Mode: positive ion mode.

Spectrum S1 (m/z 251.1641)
top: 233.1533 [C15H21O2+]; 109.1009 [C8H13+]. high: 251.1640 [C15H23O3+ precursor]; 215.1432 [C15H19O+]; 205.1585 [C14H21O+]; 187.1479 [C14H19+]; 143.0699; 125.0591; 107.0857 [C8H11+]; 97.0645 [C6H9O+]. mid: 197.1324 [C15H17+]; 173.1326 [C13H17+]; 159.1167 [C12H15+]; 153.0901 [C9H13O2+]; 121.1013 [C9H13+]; 95.0854 [C7H11+]; 93.0695 [C7H9+]; 81.0696 [C6H9+].
Result: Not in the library, but it fragments like parthenolide (C=C1C(=O)OC2C1CCC(C)=CCCC1(C)OC21) offset by +2.0157 = +H2. Likely C15H22O3, observed as [M+H]+. Treat the relationship as a lead only. RT 6.4 min.

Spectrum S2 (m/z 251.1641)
top: 109.1007 [C8H13+]; 107.0855 [C8H11+]; 97.0644 [C6H9O+]. high: 145.1014 [C11H13+]; 131.0854 [C10H11+]; 125.0592; 121.1016 [C9H13+]; 119.0848 [C9H11+]; 105.0692 [C8H9+]; 95.0853 [C7H11+]; 93.0702 [C7H9+]; 81.0697 [C6H9+]; 79.0540 [C6H7+]; 68.9964. mid: 215.1429; 187.1488; 133.1004 [C10H13+]; 67.0540 [C5H7+].
Result: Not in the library, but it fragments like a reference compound (CC1=CC(=O)C(=O)C(C)CC(CO)C(C)CC2C=C(C)C2CC1) offset by -68.0626 = -C5H8. Ion C15H23O3+, neutral C15H22O3. The formula is firmer than the structure. RT 6.4 min.

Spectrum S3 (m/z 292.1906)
top: 292.1910 [C17H26NO3+ precursor]; 215.1426 [C15H19O+]; 143.0700 [C7H11O3+]; 125.0589 [C7H9O2+]; 107.0854 [C8H11+]. high: 232.1693 [C15H22NO+]; 197.1320 [C15H17+]; 187.1467; 127.0755 [C7H11O2+]; 109.1009 [C8H13+]; 109.0649 [C7H9O+]; 97.0644 [C6H9O+]; 68.9965 [C3HO2+]; 60.0443 [C2H6NO+]. mid: 233.1532 [C15H21O2+]; 214.1600; 171.1157 [C13H15+]; 79.0544 [C6H7+].
Result: The ion is C17H26NO3+. RT 6.4 min.

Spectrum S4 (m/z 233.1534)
top: 105.0705 [C8H9+]; 91.0531 [C7H7+]; 77.0378 [C6H5+]; 55.0541 [C4H7+]. high: 145.1002 [C11H13+]; 142.0779 [C11H10+•]; 133.1017 [C10H13+]; 130.0771 [C10H10+•]; 129.0698 [C10H9+]; 117.0713; 71.0486 [C4H7O+]; 56.9648; 45.0316; 43.0163. mid: 231.0899; 166.0774; 115.0539 [C9H7+]; 81.0682.
Result: The ion is C15H21O2+. RT 6.4 min.

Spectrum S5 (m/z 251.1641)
top: 233.1536 [C15H21O2+]; 215.1429 [C15H19O+]. high: 251.1644 [C15H23O3+ precursor]; 187.1476 [C14H19+]; 143.0702 [C7H11O3+]; 125.0597 [C7H9O2+]; 109.1010 [C8H13+]; 107.0858 [C8H11+]; 97.0649 [C6H9O+]. mid: 205.1601; 197.1326 [C15H17+]; 171.1164 [C13H15+]; 161.1320 [C12H17+]; 145.1013 [C11H13+]; 133.1019 [C10H13+]; 119.0845 [C9H11+]; 95.0850 [C7H11+]; 81.0702 [C6H9+].
Result: The ion is C15H23O3+. RT 6.5 min.

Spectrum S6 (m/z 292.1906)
top: 292.1896 [C17H26NO3+ precursor]; 197.1323 [C15H17+]; 143.0698 [C7H11O3+]; 125.0599 [C7H9O2+]; 97.0647 [C6H9O+]. high: 233.1530 [C15H21O2+]; 215.1414; 214.1593 [C15H20N+]; 202.1587 [C14H20N+]; 187.1465; 145.1014 [C11H13+]; 121.1012 [C9H13+]; 109.1012 [C8H13+]; 109.0640 [C7H9O+]; 107.0851 [C8H11+]; 81.0698 [C6H9+]; 79.0536 [C6H7+]; 60.0444 [C2H6NO+].
Result: The ion is C17H26NO3+. RT 6.5 min.

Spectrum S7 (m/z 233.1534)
top: 197.1322 [C15H17+]; 159.1154; 131.0843 [C10H11+]; 121.1002 [C9H13+]; 109.0660; 100.9897; 91.0544 [C7H7+]; 69.0334 [C4H5O+]; 55.0539 [C4H7+]. high: 173.1320 [C13H17+]; 172.1245 [C13H16+•]; 119.0843 [C9H11+]; 109.0997; 107.0862 [C8H11+]; 105.0682; 97.0626; 95.0854 [C7H11+]; 75.0252.
Result: The ion is C15H21O2+. RT 6.5 min.
Chance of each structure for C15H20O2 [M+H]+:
  11% Atractylenolide II, C=C1CCCC2(C)CC3OC(=O)C(C)=C3CC12
  89% none of these

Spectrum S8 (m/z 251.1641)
top: 109.1016 [C8H13+]; 107.0849 [C8H11+]; 97.0646 [C6H9O+]. high: 145.1014 [C11H13+]; 121.1004 [C9H13+]; 119.0846 [C9H11+]; 105.0691 [C8H9+]; 81.0697 [C6H9+]; 55.0539 [C4H7+]. mid: 187.1469 [C14H19+]; 159.1164 [C12H15+]; 125.0953 [C8H13O+]; 125.0605; 93.0697 [C7H9+]; 79.0542 [C6H7+]; 69.0695 [C5H9+]; 67.0544 [C5H7+]; 41.0378 [C3H5+].
Result: The ion is C15H23O3+. RT 6.5 min.

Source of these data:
Organism: Aspergillus section Flavi
Mass spectrometer: Agilent Quadrupole Time-of-Flight LC/MS
Extract: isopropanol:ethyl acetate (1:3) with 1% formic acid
Material: agar culture plugs
Time: 7 days
Medium: Czapek yeast agar (CYA)
Data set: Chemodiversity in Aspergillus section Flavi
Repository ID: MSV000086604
